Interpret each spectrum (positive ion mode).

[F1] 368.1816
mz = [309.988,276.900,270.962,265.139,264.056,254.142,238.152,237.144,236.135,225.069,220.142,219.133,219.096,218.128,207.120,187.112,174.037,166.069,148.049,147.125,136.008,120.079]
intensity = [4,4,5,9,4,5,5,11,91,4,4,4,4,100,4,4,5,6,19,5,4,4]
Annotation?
Ion C17H26N3O6+, likely [M+H]+ of C17H25N3O6; structure open. Likely class: Pyrimidine nucleosides. Observed at 3.1 min.
Peak formulas, by exact mass: m/z 120.079 C8H10N+; m/z 148.049 C7H6N3O+; m/z 166.069 C5H12NO5+; m/z 187.112 C13H15O+; m/z 218.128 C12H16N3O+; m/z 219.096 C8H15N2O5+; m/z 220.142 C12H18N3O+; m/z 237.144 C9H21N2O5+; m/z 265.139 C10H21N2O6+
Candidates for C17H25N3O6 [M+H]+, with the chance of each: CCCCCC(O)c1cnc2ccn(C3OC(CO)C(O)C3O)c(=O)n12 (in silico) (0.15); none of these (0.85)

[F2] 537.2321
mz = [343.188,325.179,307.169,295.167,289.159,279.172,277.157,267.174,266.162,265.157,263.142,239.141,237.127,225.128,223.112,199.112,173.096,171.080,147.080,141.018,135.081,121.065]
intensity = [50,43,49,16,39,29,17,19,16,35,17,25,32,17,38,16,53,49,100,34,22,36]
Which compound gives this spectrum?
Ion C27H37O11+, likely [M+H]+ of C27H36O11; structure open. Likely class: Steroids and steroid derivatives. Observed at 3.7 min.
Peak formulas, by exact mass: m/z 121.065 C8H9O+; m/z 135.081 C9H11O+; m/z 141.018 C6H5O4+; m/z 147.080 C10H11O+; m/z 171.080 C12H11O+; m/z 173.096 C12H13O+; m/z 199.112 C14H15O+; m/z 223.112 C16H15O+; m/z 225.128 C16H17O+; m/z 237.127 C17H17O+; m/z 239.141 C17H19O+; m/z 263.142 C19H19O+; m/z 265.157 C19H21O+; m/z 267.174 C19H23O+; m/z 277.157 C20H21O+; m/z 279.172 C20H23O+; m/z 289.159 C21H21O+; m/z 295.167 C20H23O2+; m/z 307.169 C21H23O2+; m/z 325.179 C21H25O3+; m/z 343.188 C21H27O4+
Candidates for C27H36O11 [M+H]+, with the chance of each: CC12C=CC(=O)C=C1CCC1C2C(O)CC2(C)C1CCC2(O)C(=O)COC1OC(C(=O)O)C(O)C(O)C1O (0.44); none of these (0.56)

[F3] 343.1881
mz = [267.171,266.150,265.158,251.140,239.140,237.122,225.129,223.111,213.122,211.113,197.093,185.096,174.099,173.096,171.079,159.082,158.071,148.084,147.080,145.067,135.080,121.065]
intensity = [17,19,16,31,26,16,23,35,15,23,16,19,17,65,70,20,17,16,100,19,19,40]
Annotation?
Ion formula C21H27O4+; adduct and structure open. Likely class: Steroids and steroid derivatives. Observed at 4.0 min.
Peak formulas, by exact mass: m/z 121.065 C8H9O+; m/z 135.080 C9H11O+; m/z 147.080 C10H11O+; m/z 171.079 C12H11O+; m/z 173.096 C12H13O+; m/z 185.096 C13H13O+; m/z 211.113 C15H15O+; m/z 223.111 C16H15O+; m/z 225.129 C16H17O+; m/z 239.140 C17H19O+; m/z 251.140 C18H19O+; m/z 265.158 C19H21O+; m/z 267.171 C19H23O+

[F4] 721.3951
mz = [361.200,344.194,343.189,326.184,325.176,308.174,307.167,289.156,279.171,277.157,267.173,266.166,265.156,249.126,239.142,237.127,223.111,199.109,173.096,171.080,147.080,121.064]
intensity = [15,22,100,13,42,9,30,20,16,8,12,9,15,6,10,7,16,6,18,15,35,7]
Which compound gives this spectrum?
prednisolone, C21H28O5, [2M+H]+, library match (level 2). SMILES CC12C=CC(=O)C=C1CCC1C2C(O)CC2(C)C1CCC2(O)C(=O)CO. Observed at 4.0 min.
Peak formulas, by exact mass: m/z 121.064 C8H9O+; m/z 147.080 C10H11O+; m/z 171.080 C12H11O+; m/z 173.096 C12H13O+; m/z 199.109 C14H15O+; m/z 223.111 C16H15O+; m/z 237.127 C17H17O+; m/z 239.142 C17H19O+; m/z 249.126 C18H17O+; m/z 265.156 C19H21O+; m/z 267.173 C19H23O+; m/z 277.157 C20H21O+; m/z 279.171 C20H23O+; m/z 289.156 C21H21O+; m/z 307.167 C21H23O2+; m/z 325.176 C21H25O3+; m/z 343.189 C21H27O4+; m/z 361.200 C21H29O5+

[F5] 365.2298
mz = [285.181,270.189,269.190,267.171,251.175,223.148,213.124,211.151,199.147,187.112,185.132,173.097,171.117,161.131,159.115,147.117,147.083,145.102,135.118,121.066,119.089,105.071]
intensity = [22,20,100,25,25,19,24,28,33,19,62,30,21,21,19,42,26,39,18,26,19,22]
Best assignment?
Best ion formula, uncertain: C21H33O5+. Observed at 4.1 min.
Peak formulas, by exact mass: m/z 105.071 C8H9+; m/z 121.066 C8H9O+; m/z 135.118 C10H15+; m/z 145.102 C11H13+; m/z 147.117 C11H15+; m/z 159.115 C12H15+; m/z 161.131 C12H17+; m/z 171.117 C13H15+; m/z 173.097 C12H13O+; m/z 185.132 C14H17+; m/z 187.112 C13H15O+; m/z 199.147 C15H19+; m/z 267.171 C19H23O+; m/z 269.190 C19H25O+; m/z 285.181 C19H25O2+

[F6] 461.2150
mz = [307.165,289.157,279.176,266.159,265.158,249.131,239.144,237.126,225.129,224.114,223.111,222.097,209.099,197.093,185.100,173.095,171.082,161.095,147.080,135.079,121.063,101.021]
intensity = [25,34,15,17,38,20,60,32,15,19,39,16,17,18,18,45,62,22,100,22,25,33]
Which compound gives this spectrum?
C25H32O8, [M+H]+: Prednisolone hemisuccinate or an isomer (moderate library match). CC12C=CC(=O)C=C1CCC1C2C(O)CC2(C)C1CCC2(O)C(=O)COC(=O)CCC(=O)O. Class: Lipids and lipid-like molecules / Steroids and steroid derivatives. Observed at 4.5 min.
Peak formulas, by exact mass: m/z 121.063 C8H9O+; m/z 135.079 C9H11O+; m/z 147.080 C10H11O+; m/z 161.095 C11H13O+; m/z 171.082 C12H11O+; m/z 173.095 C12H13O+; m/z 197.093 C14H13O+; m/z 223.111 C16H15O+; m/z 225.129 C16H17O+; m/z 237.126 C17H17O+; m/z 239.144 C17H19O+; m/z 249.131 C11H21O6+; m/z 265.158 C19H21O+; m/z 279.176 C20H23O+; m/z 307.165 C21H23O2+

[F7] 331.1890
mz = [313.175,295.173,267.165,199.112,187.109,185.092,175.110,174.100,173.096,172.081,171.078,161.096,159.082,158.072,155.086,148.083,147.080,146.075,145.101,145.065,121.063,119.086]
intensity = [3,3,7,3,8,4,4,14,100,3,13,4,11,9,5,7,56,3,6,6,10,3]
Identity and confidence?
Ion C20H27O4+, likely [M+H]+ of C20H26O4; structure open. Likely class: Steroids and steroid derivatives. Observed at 4.6 min.
Peak formulas, by exact mass: m/z 121.063 C8H9O+; m/z 145.065 C10H9O+; m/z 145.101 C11H13+; m/z 147.080 C10H11O+; m/z 155.086 C12H11+; m/z 171.078 C12H11O+; m/z 173.096 C12H13O+; m/z 187.109 C13H15O+
Candidates for C20H26O4 [M+H]+, with the chance of each: CC12C=CC(=O)C=C1CCC1C2C(O)CC2(C)C(C(=O)O)CCC12 (0.21); COc1ccc2c(c1)CCC1C2CCC2(C)C(O)CC(C(=O)O)C12 (0.05); none of these (0.74)

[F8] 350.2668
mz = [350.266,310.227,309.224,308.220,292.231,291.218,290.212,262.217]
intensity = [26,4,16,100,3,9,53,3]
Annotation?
Ion formula C21H36NO3+; adduct and structure open. Observed at 4.9 min.
Peak formulas, by exact mass: m/z 290.212 C18H28NO2+; m/z 308.220 C18H30NO3+; m/z 350.266 precursor

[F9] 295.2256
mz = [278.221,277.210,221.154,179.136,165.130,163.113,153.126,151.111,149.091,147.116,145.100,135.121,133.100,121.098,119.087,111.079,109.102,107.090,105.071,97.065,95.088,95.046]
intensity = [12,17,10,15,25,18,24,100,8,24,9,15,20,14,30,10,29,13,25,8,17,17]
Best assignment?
Ion formula C18H31O3+; adduct and structure open. Observed at 6.2 min.
Peak formulas, by exact mass: m/z 97.065 C6H9O+; m/z 105.071 C8H9+; m/z 109.102 C8H13+; m/z 111.079 C7H11O+; m/z 119.087 C9H11+; m/z 133.100 C10H13+; m/z 145.100 C11H13+; m/z 147.116 C11H15+; m/z 151.111 C10H15O+; m/z 153.126 C10H17O+; m/z 163.113 C11H15O+; m/z 221.154 C14H21O2+

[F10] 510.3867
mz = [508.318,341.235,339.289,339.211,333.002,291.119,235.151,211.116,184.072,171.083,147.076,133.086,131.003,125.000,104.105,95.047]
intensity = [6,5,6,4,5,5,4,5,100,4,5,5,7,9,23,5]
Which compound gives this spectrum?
Ion C26H57NO6P+, likely [M+H]+ of C26H56NO6P; structure open. Likely class: Glycerophospholipids. Observed at 6.6 min.
Peak formulas, by exact mass: m/z 95.047 C6H7O+; m/z 104.105 C5H14NO+; m/z 125.000 C2H6O4P+; m/z 184.072 C5H15NO4P+

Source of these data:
Source given for the study: animalia
Mass spectrometer: maXis
Preparation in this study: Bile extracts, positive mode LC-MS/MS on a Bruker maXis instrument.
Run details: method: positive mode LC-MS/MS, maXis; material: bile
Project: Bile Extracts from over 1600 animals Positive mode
Tags: Bile Acids, Animals, Bile Salts
